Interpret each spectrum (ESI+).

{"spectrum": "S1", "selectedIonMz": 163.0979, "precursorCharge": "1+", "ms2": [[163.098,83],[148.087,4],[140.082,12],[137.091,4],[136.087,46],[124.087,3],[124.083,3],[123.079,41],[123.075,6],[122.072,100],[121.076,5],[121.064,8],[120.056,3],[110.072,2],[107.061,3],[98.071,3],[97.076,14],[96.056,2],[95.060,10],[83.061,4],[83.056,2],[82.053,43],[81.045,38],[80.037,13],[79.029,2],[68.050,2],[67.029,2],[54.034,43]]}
The ion is C8H11N4+. Elutes at 569 s.
Annotated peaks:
- 54.034 C3H4N+ (loss of C5H7N3)
- 80.037 C4H4N2+•
- 81.045 C4H5N2+ (loss of C4H6N2)
- 95.060 C5H7N2+ (loss of C3H4N2)
- 97.076 C5H9N2+ (loss of C3H2N2)
- 121.076 C7H9N2+ (loss of CH2N2)
- 122.072 C6H8N3+ (loss of C2H3N)
- 123.079 C6H9N3+•
- 136.087 C7H10N3+ (loss of HCN)
- 163.098 C8H11N4+ precursor

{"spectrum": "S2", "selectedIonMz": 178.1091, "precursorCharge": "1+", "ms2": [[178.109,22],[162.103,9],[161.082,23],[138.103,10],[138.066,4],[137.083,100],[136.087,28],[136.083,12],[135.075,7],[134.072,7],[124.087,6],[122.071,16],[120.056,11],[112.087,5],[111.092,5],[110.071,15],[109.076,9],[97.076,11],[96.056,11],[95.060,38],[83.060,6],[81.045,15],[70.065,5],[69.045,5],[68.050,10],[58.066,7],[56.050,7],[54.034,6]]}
The ion is C8H12N5+. Elutes at 570 s.
Annotated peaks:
- 54.034 C3H4N+ (loss of C5H8N4)
- 56.050 C3H6N+ (loss of C5H6N4)
- 58.066 C3H8N+ (loss of C5H4N4)
- 68.050 C4H6N+ (loss of C4H6N4)
- 69.045 C3H5N2+ (loss of C5H7N3)
- 70.065 C4H8N+ (loss of C4H4N4)
- 81.045 C4H5N2+ (loss of C4H7N3)
- 83.060 C4H7N2+ (loss of C4H5N3)
- 95.060 C5H7N2+ (loss of C3H5N3)
- 96.056 C4H6N3+ (loss of C4H6N2)
- 97.076 C5H9N2+ (loss of C3H3N3)
- 109.076 C6H9N2+ (loss of C2H3N3)
- 110.071 C5H8N3+ (loss of C3H4N2)
- 111.092 C6H11N2+ (loss of C2HN3)
- 112.087 C5H10N3+ (loss of C3H2N2)
- 120.056 C6H6N3+ (loss of C2H6N2)
- 122.071 C6H8N3+ (loss of C2H4N2)
- 124.087 C6H10N3+ (loss of C2H2N2)
- 134.072 C7H8N3+ (loss of CH4N2)
- 136.087 C7H10N3+ (loss of CH2N2)
- 137.083 C6H9N4+ (loss of C2H3N)
- 138.103 C7H12N3+ (loss of CN2)
- 161.082 C8H9N4+ (loss of NH3)
- 178.109 C8H12N5+ precursor

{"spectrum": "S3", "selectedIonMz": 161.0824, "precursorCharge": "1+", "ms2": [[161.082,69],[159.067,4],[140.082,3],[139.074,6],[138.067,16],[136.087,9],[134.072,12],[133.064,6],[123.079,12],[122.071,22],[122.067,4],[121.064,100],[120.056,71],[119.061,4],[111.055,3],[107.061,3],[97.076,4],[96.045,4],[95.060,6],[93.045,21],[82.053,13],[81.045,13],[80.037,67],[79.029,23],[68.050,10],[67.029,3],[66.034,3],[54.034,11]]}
The ion is C8H9N4+. Elutes at 570 s.
Annotated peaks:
- 54.034 C3H4N+ (loss of C5H5N3)
- 68.050 C4H6N+ (loss of C4H3N3)
- 79.029 C4H3N2+ (loss of C4H6N2)
- 80.037 C4H4N2+•
- 81.045 C4H5N2+ (loss of C4H4N2)
- 93.045 C5H5N2+ (loss of C3H4N2)
- 95.060 C5H7N2+ (loss of C3H2N2)
- 120.056 C6H6N3+ (loss of C2H3N)
- 121.064 C6H7N3+•
- 122.071 C6H8N3+ (loss of C2HN)
- 134.072 C7H8N3+ (loss of HCN)
- 161.082 C8H9N4+ precursor

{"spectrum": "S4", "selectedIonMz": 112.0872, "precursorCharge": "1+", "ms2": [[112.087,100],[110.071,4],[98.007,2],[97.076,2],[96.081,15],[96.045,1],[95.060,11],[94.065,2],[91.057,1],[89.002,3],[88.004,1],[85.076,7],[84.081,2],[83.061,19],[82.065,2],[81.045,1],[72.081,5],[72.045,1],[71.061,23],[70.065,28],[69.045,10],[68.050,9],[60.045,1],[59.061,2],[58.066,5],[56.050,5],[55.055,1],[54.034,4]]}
The ion is C5H10N3+. Elutes at 571 s.
Annotated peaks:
- 54.034 C3H4N+ (loss of C2H6N2)
- 56.050 C3H6N+ (loss of C2H4N2)
- 58.066 C3H8N+ (loss of C2H2N2)
- 59.061 C2H7N2+ (loss of C3H3N)
- 68.050 C4H6N+ (loss of CH4N2)
- 69.045 C3H5N2+ (loss of C2H5N)
- 70.065 C4H8N+ (loss of CH2N2)
- 71.061 C3H7N2+ (loss of C2H3N)
- 72.081 C4H10N+ (loss of CN2)
- 83.061 C4H7N2+ (loss of CH3N)
- 85.076 C4H9N2+ (loss of HCN)
- 95.060 C5H7N2+ (loss of NH3)
- 112.087 C5H10N3+ precursor

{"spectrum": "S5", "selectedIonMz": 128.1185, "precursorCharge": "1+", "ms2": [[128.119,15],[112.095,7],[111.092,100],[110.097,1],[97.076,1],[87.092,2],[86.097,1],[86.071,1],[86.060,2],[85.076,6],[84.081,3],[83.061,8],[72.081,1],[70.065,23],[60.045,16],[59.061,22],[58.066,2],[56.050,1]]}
The ion is C6H14N3+. Elutes at 571 s.
Annotated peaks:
- 59.061 C2H7N2+ (loss of C4H7N)
- 70.065 C4H8N+ (loss of C2H6N2)
- 83.061 C4H7N2+ (loss of C2H7N)
- 85.076 C4H9N2+ (loss of C2H5N)
- 111.092 C6H11N2+ (loss of NH3)
- 128.119 C6H14N3+ precursor
Candidates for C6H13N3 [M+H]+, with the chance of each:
- 2-(2-methyl-4,5-dihydroimidazol-1-yl)ethanamine, CC1=NCCN1CCN 0.10
- not listed 0.90

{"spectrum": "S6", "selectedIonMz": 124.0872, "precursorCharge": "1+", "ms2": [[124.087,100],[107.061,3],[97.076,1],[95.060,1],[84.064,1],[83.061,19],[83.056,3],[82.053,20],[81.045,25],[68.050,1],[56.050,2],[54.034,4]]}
The ion is C6H10N3+. Elutes at 574 s.
Annotated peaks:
- 54.034 C3H4N+ (loss of C3H6N2)
- 56.050 C3H6N+ (loss of C3H4N2)
- 68.050 C4H6N+ (loss of C2H4N2)
- 81.045 C4H5N2+ (loss of C2H5N)
- 83.061 C4H7N2+ (loss of C2H3N)
- 95.060 C5H7N2+ (loss of CH3N)
- 97.076 C5H9N2+ (loss of HCN)
- 107.061 C6H7N2+ (loss of NH3)
- 124.087 C6H10N3+ precursor

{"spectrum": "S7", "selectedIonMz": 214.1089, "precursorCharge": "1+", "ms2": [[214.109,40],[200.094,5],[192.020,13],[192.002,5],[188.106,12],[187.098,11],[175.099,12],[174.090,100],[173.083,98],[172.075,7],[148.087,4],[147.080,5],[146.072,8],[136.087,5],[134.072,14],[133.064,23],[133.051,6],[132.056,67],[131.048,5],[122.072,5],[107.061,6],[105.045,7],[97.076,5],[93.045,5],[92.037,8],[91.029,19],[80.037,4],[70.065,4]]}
The ion is C11H12N5+. Elutes at 574 s.
Annotated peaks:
- 70.065 C4H8N+ (loss of C7H4N4)
- 91.029 C5H3N2+ (loss of C6H9N3)
- 93.045 C5H5N2+ (loss of C6H7N3)
- 97.076 C5H9N2+ (loss of C6H3N3)
- 105.045 C6H5N2+ (loss of C5H7N3)
- 107.061 C6H7N2+ (loss of C5H5N3)
- 122.072 C6H8N3+ (loss of C5H4N2)
- 132.056 C7H6N3+ (loss of C4H6N2)
- 133.051 C6H5N4+ (loss of C5H7N)
- 133.064 C7H7N3+•
- 134.072 C7H8N3+ (loss of C4H4N2)
- 136.087 C7H10N3+ (loss of C4H2N2)
- 146.072 C8H8N3+ (loss of C3H4N2)
- 148.087 C8H10N3+ (loss of C3H2N2)
- 173.083 C9H9N4+ (loss of C2H3N)
- 174.090 C9H10N4+•
- 175.099 C9H11N4+ (loss of C2HN)
- 187.098 C10H11N4+ (loss of HCN)
- 188.106 C10H12N4+•
- 200.094 C10H10N5+ (loss of CH2)
- 214.109 C11H12N5+ precursor

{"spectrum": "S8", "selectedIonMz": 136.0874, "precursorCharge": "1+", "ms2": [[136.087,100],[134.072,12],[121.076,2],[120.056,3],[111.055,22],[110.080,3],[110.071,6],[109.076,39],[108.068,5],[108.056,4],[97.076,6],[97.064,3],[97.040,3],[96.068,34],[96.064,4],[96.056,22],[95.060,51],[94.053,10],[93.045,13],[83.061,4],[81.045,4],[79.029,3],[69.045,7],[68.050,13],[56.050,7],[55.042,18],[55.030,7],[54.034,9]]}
The ion is C7H10N3+. Elutes at 576 s.
Annotated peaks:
- 54.034 C3H4N+ (loss of C4H6N2)
- 55.030 C2H3N2+ (loss of C5H7N)
- 56.050 C3H6N+ (loss of C4H4N2)
- 68.050 C4H6N+ (loss of C3H4N2)
- 69.045 C3H5N2+ (loss of C4H5N)
- 79.029 C4H3N2+ (loss of C3H7N)
- 81.045 C4H5N2+ (loss of C3H5N)
- 83.061 C4H7N2+ (loss of C3H3N)
- 93.045 C5H5N2+ (loss of C2H5N)
- 94.053 C5H6N2+•
- 95.060 C5H7N2+ (loss of C2H3N)
- 96.056 C4H6N3+ (loss of C3H4)
- 97.076 C5H9N2+ (loss of C2HN)
- 108.056 C5H6N3+ (loss of C2H4)
- 108.068 C6H8N2+•
- 109.076 C6H9N2+ (loss of HCN)
- 110.071 C5H8N3+ (loss of C2H2)
- 120.056 C6H6N3+ (loss of CH4)
- 136.087 C7H10N3+ precursor

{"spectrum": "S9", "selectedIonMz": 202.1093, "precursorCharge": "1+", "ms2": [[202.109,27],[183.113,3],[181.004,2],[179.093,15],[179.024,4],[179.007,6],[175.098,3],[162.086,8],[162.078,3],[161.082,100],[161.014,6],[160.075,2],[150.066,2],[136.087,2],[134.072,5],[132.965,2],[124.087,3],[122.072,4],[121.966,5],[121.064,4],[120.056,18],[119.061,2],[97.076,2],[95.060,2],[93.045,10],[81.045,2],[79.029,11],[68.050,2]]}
The ion is C10H12N5+. Elutes at 577 s.
Annotated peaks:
- 79.029 C4H3N2+ (loss of C6H9N3)
- 93.045 C5H5N2+ (loss of C5H7N3)
- 120.056 C6H6N3+ (loss of C4H6N2)
- 134.072 C7H8N3+ (loss of C3H4N2)
- 161.082 C8H9N4+ (loss of C2H3N)
- 202.109 C10H12N5+ precursor

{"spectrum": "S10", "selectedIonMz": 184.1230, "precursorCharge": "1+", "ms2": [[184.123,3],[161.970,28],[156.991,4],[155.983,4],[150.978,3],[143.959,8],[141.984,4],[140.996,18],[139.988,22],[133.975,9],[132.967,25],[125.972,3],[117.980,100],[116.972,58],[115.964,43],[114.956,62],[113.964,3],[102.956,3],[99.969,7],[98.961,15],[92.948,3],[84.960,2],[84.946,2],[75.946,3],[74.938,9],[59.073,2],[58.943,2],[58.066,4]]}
Unknown. Elutes at 581 s.

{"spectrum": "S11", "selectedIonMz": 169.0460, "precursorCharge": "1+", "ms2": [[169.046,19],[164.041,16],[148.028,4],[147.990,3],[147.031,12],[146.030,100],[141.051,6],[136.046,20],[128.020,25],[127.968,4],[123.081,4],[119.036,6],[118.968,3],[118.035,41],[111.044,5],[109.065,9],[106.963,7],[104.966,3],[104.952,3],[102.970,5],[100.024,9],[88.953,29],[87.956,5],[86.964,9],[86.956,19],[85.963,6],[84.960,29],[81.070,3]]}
Unassigned. Elutes at 583 s.

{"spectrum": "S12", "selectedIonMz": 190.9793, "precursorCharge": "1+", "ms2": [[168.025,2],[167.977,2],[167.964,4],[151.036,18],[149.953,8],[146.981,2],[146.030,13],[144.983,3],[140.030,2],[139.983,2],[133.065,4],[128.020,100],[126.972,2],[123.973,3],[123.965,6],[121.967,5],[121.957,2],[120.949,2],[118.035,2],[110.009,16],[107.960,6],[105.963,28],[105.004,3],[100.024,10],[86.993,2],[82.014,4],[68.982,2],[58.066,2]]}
Unassigned. Elutes at 590 s.

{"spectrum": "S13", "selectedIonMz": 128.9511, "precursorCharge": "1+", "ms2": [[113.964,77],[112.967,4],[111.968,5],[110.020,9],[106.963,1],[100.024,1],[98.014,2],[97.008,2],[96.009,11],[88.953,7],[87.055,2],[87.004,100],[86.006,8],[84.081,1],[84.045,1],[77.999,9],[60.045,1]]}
Unassigned. Elutes at 592 s.

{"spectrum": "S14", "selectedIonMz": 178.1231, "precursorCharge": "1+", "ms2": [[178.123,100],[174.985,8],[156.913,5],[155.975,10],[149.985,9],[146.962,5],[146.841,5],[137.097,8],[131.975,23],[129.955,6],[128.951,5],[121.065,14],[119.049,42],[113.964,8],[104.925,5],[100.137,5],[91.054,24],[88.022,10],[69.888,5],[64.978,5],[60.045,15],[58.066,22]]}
The ion is C11H16NO+. Elutes at 692 s.
Annotated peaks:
- 58.066 C3H8N+ (loss of C8H8O)
- 60.045 C2H6NO+ (loss of C9H10)
- 91.054 C7H7+ (loss of C4H9NO)
- 119.049 C8H7O+ (loss of C3H9N)
- 121.065 C8H9O+ (loss of C3H7N)
- 137.097 C9H13O+ (loss of C2H3N)
- 178.123 C11H16NO+ precursor

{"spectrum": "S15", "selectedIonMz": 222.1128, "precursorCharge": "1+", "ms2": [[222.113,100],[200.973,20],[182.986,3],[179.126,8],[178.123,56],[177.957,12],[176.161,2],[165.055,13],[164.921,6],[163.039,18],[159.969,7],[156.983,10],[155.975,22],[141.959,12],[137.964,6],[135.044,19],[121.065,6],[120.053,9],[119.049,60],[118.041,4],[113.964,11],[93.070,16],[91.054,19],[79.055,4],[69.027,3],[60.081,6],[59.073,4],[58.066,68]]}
The ion is C12H16NO3+. Elutes at 707 s.
Annotated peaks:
- 58.066 C3H8N+ (loss of C9H8O3)
- 60.081 C3H10N+ (loss of C9H6O3)
- 79.055 C6H7+ (loss of C6H9NO3)
- 91.054 C7H7+ (loss of C5H9NO3)
- 93.070 C7H9+ (loss of C5H7NO3)
- 119.049 C8H7O+ (loss of C4H9NO2)
- 121.065 C8H9O+ (loss of C4H7NO2)
- 135.044 C8H7O2+ (loss of C4H9NO)
- 163.039 C9H7O3+ (loss of C3H9N)
- 165.055 C9H9O3+ (loss of C3H7N)
- 178.123 C11H16NO+ (loss of CO2)
- 222.113 C12H16NO3+ precursor

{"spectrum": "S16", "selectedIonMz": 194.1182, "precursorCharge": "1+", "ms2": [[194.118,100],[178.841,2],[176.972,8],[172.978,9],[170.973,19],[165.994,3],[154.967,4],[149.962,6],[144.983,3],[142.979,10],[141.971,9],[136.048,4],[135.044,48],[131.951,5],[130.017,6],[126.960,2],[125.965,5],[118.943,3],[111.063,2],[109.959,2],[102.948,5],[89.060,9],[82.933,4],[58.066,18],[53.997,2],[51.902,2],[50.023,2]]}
The ion is C11H16NO2+. Elutes at 718 s.
Annotated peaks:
- 58.066 C3H8N+ (loss of C8H8O2)
- 135.044 C8H7O2+ (loss of C3H9N)
- 194.118 C11H16NO2+ precursor
Candidates, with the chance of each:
- 4-[2-(methylamino)propyl]benzoic acid, CNC(C)Cc1ccc(C(=O)O)cc1 as [M+H]+ 0.06
- 3,4-Methylenedioxy-N-methylamphetamine (MDMA), CNC(C)Cc1ccc2c(c1)OCO2 as [M+H]+ 0.06
- (4-carboxyphenyl)methyl-trimethylazanium, C[N+](C)(C)Cc1ccc(C(=O)O)cc1 as [M]+ 0.05
- not listed 0.83

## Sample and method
Sample origin: Rattus norvegicus
Instrument: Q Exactive
Time: baseline
Sex: male
Title: Nicotine Feeding Response Metabolomics
Repository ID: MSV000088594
